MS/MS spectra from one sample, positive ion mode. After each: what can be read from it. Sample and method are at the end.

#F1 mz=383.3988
57.071	11 C4H9+
66.052	1
71.086	13 C5H11+
72.990	1
75.056	5 C2H7N2O+
81.070	3 C6H9+
85.102	8 C6H13+
103.076	1
139.966	1
340.356	2
340.393	11
383.399	100 C24H51N2O+ precursor
What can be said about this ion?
Likely formula C24H50N2O ([M+H]+, ion C24H51N2O+). RT 13.1 min.
Structure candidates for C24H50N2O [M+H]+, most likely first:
- tricosylurea, CCCCCCCCCCCCCCCCCCCCCCCNC(N)=O 0.17
- other 0.83

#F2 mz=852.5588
63.945	4
67.055	18 C5H7+
69.071	6 C5H9+
71.086	12 C5H11+
79.055	5 C6H7+
81.070	25 C6H9+
83.086	8 C6H11+
85.102	8 C6H13+
86.097	3
91.055	3
93.070	6 C7H9+
95.086	27 C7H11+
97.102	5 C7H13+
107.086	3
109.101	13 C8H13+
121.101	3
123.117	6 C9H15+
137.132	3
184.073	8
239.236	3
575.502	100
576.506	12
Which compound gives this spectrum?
Level 3: PI 34:2 | C43H79O13P | [M+NH4]+. RT 11.5 min.

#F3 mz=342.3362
57.071	8 C4H9+
58.029	5 C2H4NO+
58.981	1
69.071	1
71.086	6 C5H11+
75.071	1
83.086	1 C6H11+
85.102	4 C6H13+
88.040	5 C3H6NO2+
90.055	24 C3H8NO2+
97.101	1 C7H13+
170.958	1
182.005	1
183.844	1
307.864	1
342.336	100 C21H44NO2+ precursor
Which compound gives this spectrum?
Likely formula C21H43NO2 ([M+H]+, ion C21H44NO2+). RT 12.2 min.

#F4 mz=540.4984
57.071	2
60.056	3
60.082	8 C3H10N+
71.086	3
85.029	100 C4H5O2+
86.032	2
144.101	3
256.262	3
257.267	2
540.498	55 C33H66NO4+ precursor
What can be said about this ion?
The ion is C33H66NO4+. Likely class: Fatty Acyls. RT 12.7 min.

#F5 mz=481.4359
70.066	36 C4H8N+
84.081	4 C5H10N+
89.060	2
128.071	100 C6H10NO2+
141.065	5 C6H9N2O2+
449.410	11 C28H53N2O2+ (loss of CH4O)
481.435	32 C29H57N2O3+ precursor
What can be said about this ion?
Tentative composition C29H57N2O3+. This ion alone may not settle the call. RT 12.8 min.

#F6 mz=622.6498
67.055	1 C5H7+
95.086	1 C7H11+
121.101	1 C9H13+
237.745	1
284.332	2 C19H42N+
352.358	3 C23H46NO+
402.057	1
437.438	2 C29H57O2+
604.639	27 C41H82NO+ (loss of H2O)
605.646	5
622.649	100 C41H84NO2+ precursor
Best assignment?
The ion is C41H84NO2+. RT 9.5 min.

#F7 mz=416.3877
57.071	2 C4H9+
58.029	3 C2H4NO+
92.021	2
105.034	47 C7H5O+
118.066	1
136.076	10 C8H10NO+
416.388	100 C28H50NO+ precursor
What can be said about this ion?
Likely formula C28H49NO ([M+H]+, ion C28H50NO+). RT 14.0 min.
Structure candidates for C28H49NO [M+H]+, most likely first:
- CCCCCCCCCCCCCCCCCCCCN(C)C(=O)c1ccccc1 (in silico) 0.18
- other 0.82

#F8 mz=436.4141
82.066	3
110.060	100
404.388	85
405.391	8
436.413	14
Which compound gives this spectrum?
Unassigned. RT 14.2 min.

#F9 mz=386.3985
55.055	14 C4H7+
57.070	9 C4H9+
58.066	45 C3H8N+
67.055	11 C5H7+
71.086	9 C5H11+
79.055	14 C6H7+
81.070	8 C6H9+
85.065	31 C5H9O+
91.055	13
92.024	11
93.070	11 C7H9+
95.086	9 C7H11+
97.065	15 C6H9O+
107.086	7 C8H11+
109.065	16
116.968	7
195.036	8
282.315	42
284.331	66 C19H42N+
300.326	58
368.388	47
386.398	100 C24H52NO2+ precursor
What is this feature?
The ion is C24H52NO2+. RT 12.6 min.

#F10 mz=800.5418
67.055	31 C5H7+
69.071	18 C5H9+
79.055	9 C6H7+
81.070	39 C6H9+
83.086	14 C6H11+
91.055	4 C7H7+
92.021	4
93.070	13 C7H9+
95.086	37 C7H11+
97.102	9 C7H13+
102.055	53 C4H8NO2+
107.086	7 C8H11+
109.101	14 C8H13+
121.101	13 C9H13+
123.117	6 C9H15+
135.117	10 C10H15+
149.132	4 C11H17+
184.073	21 C5H15NO4P+
217.017	10
265.251	4
601.518	100 C39H69O4+
602.521	18
What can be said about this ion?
Likely formula C43H78NO10P ([M+H]+, ion C43H79NO10P+). RT 12.7 min.
Structure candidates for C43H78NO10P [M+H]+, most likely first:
- CCCCCC=CCC=CCCCCCCCC(=O)OC(COC(=O)CCCCCCCC=CCCCCCCCC)COP(=O)(O)OCCNCC(=O)O (in silico) 0.17
- other 0.83

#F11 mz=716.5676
56.050	3
67.055	3
81.070	3
82.066	7
83.086	2
86.097	4
93.070	3
95.086	3
184.073	26 C9H12O4+•
252.268	19
264.268	100
265.271	7
282.278	7
506.490	3
518.492	16
536.503	18
537.504	3
698.556	13
Annotation?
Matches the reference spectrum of HexCer 34:1;O3: C40H77NO9, ion [M+H]+. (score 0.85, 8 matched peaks). RT 13.6 min.

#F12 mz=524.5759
55.055	1 C4H7+
57.071	4 C4H9+
58.066	5 C3H8N+
69.070	4 C5H9+
71.086	4 C5H11+
73.029	1
78.971	1
83.086	4 C6H11+
85.101	1 C6H13+
89.060	1
97.101	3 C7H13+
104.107	1 C5H14NO+
184.074	3
198.233	1
220.750	1
256.299	4
268.299	1
316.202	1
354.681	1
483.345	1
506.566	14 C35H72N+ (loss of H2O)
524.576	100 C35H74NO+ precursor
What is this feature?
Likely formula C35H73NO ([M+H]+, ion C35H74NO+). RT 12.2 min.
Structure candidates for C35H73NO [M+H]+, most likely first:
- 18-(heptadecylamino)octadecan-7-ol, CCCCCCCCCCCCCCCCCNCCCCCCCCCCCC(O)CCCCCC 0.08
- CCCCCCCCCCCCCCCCCNCC(O)CCCCCCCCCCCCCCCC (in silico) 0.07
- other 0.85

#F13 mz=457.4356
57.071	3
58.066	2
59.061	14 C2H7N2+
69.071	3
71.086	3
81.070	3
85.102	2
86.097	100 C5H12N+
92.020	3
95.086	4
99.056	3
110.134	2
116.968	2
132.102	63 C6H14NO2+
146.117	10 C7H16NO2+
174.149	3
241.907	2
412.379	47 C25H50NO3+ (loss of C2H7N)
413.380	4
Best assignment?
Likely formula C27H53NO3 ([M+NH4]+, ion C27H57N2O3+). Likely class: Carboxylic acids and derivatives. RT 8.8 min.
Structure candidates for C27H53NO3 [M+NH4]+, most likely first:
- 2-(henicosanoylamino)-4-methylpentanoic acid, CCCCCCCCCCCCCCCCCCCCC(=O)NC(CC(C)C)C(=O)O (in silico) 0.17
- 2-(henicosanoylamino)-3-methylpentanoic acid, CCCCCCCCCCCCCCCCCCCCC(=O)NC(C(=O)O)C(C)CC (in silico) 0.03
- other 0.80

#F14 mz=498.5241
57.071	24 C4H9+
67.055	2
71.086	19 C5H11+
85.065	35 C5H9O+
85.102	15 C6H13+
92.020	2
98.097	2
100.113	8 C6H14N+
101.060	7 C5H9O2+
111.044	7
129.055	13
147.065	3
311.258	2
340.394	9 C23H50N+
394.439	2
424.451	92 C28H58NO+ (loss of C4H10O)
425.454	8
442.461	35 C28H60NO2+ (loss of C4H8)
480.513	13
498.524	100 C32H68NO2+ precursor
Best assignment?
Likely formula C32H67NO2 ([M+H]+, ion C32H68NO2+). RT 10.5 min.

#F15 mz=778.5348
67.055	15 C5H7+
69.071	9 C5H9+
71.074	7
79.055	4 C6H7+
81.070	20 C6H9+
83.086	6 C6H11+
86.097	47 C5H12N+
93.070	6 C7H9+
95.086	13 C7H11+
97.102	4
107.086	4
109.101	6 C8H13+
121.101	5 C9H13+
135.117	4 C10H15+
146.982	100 C2H5NaO4P+
184.073	8
465.237	3
573.487	11 C35H66NaO4+
595.469	22
596.471	3
719.462	17 C39H69NaO8P+ (loss of C3H9N)
778.534	70 C42H78NNaO8P+ precursor
Best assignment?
The ion is C42H78NNaO8P+. RT 11.8 min.

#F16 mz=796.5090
60.082	6 C3H10N+
67.055	3
81.070	4
86.097	25 C5H12N+
92.021	3
95.086	4 C7H11+
102.055	4 C4H8NO2+
120.966	25
124.037	9 C4H7NNaO2+
125.000	11
139.015	7
184.073	100
185.077	15
198.089	32
222.013	59
796.507	12 C41H76NNaO10P+ precursor
Annotation?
The ion is C41H76NNaO10P+. This ion alone may not settle the call. RT 12.5 min.

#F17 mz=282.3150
55.055	2 C4H7+
57.071	4 C4H9+
58.066	3 C3H8N+
59.087	1
69.070	4 C5H9+
71.086	2 C5H11+
81.070	2 C6H9+
83.086	7 C6H11+
92.023	5
95.086	2 C7H11+
97.102	4 C7H13+
103.854	2
110.085	2
114.955	2
127.088	2
160.958	2
167.126	1
204.254	2
232.244	2
282.315	100 C19H40N+ precursor
Identity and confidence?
The ion is C19H40N+. RT 11.1 min.

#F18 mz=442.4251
57.071	3
59.061	4
60.045	5 C2H6NO+
71.086	3
74.061	7 C3H8NO+
85.065	14 C5H9O+
89.060	100
326.341	13
382.404	77
383.406	9
410.401	3
442.424	3 C27H56NO3+ precursor
Which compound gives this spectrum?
The ion is C27H56NO3+. RT 14.5 min.

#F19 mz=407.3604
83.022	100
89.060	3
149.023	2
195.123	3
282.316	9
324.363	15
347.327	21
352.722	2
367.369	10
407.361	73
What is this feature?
No confident match or formula. RT 10.6 min.

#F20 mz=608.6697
55.055	1 C4H7+
57.071	3 C4H9+
58.066	1 C3H8N+
69.071	2 C5H9+
71.086	2 C5H11+
83.086	1 C6H11+
85.102	1 C6H13+
97.101	1 C7H13+
284.331	3 C19H42N+
285.336	1
338.378	3 C23H48N+
355.377	1
590.660	5 C41H84N+ (loss of H2O)
591.664	1
608.669	100 C41H86NO+ precursor
Which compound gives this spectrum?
The ion is C41H86NO+. RT 14.3 min.

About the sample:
Species: Homo sapiens
Instrument: Q-Exactive MS
Study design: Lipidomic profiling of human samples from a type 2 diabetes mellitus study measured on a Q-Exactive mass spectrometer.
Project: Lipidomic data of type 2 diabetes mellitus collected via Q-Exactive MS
